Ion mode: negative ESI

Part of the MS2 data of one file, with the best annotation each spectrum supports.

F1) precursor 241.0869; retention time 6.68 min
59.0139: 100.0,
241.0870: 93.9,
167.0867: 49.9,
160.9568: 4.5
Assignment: Composition C15H13O3-; not identified further. (p = 0.98).
Fragment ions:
- 59.0139 C2H3O2-
- 167.0867 C13H11- (loss of C2H2O3)
- 241.0870 precursor

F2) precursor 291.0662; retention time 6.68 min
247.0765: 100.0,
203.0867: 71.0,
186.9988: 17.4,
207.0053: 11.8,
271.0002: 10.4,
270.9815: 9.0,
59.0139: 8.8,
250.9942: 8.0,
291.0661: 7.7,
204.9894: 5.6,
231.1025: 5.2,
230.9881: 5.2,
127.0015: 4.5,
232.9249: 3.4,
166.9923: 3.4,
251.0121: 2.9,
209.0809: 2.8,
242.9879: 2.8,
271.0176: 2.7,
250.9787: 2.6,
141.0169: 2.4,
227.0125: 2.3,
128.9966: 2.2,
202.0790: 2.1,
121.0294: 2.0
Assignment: C18H11O4-; most likely C18H12O4 as [M-H]-. No structure assigned. (p = 0.93).
Fragment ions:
- 59.0139 C2H3O2-
- 203.0867 C16H11- (loss of C2O4)
- 247.0765 C17H11O2- (loss of CO2)
- 291.0661 precursor

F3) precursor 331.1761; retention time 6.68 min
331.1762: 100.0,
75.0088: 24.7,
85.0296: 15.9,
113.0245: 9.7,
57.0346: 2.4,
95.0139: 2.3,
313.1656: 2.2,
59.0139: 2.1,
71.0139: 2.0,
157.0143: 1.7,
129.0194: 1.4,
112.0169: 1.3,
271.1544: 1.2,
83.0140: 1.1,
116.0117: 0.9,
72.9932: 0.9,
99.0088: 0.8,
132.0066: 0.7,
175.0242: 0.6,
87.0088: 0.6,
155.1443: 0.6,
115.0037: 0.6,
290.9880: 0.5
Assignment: Composition C16H27O7-; not identified further. (p = 1.00).
Fragment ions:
- 57.0346 C3H5O-
- 59.0139 C2H3O2-
- 71.0139 C3H3O2-
- 75.0088 C2H3O3-
- 83.0140 C4H3O2-
- 85.0296 C4H5O2-
- 95.0139 C5H3O2-
- 113.0245 C5H5O3-
- 129.0194 C5H5O4-
- 157.0143 C6H5O5-
- 271.1544 C14H23O5- (loss of C2H4O2)
- 313.1656 C16H25O6- (loss of H2O)
- 331.1762 precursor
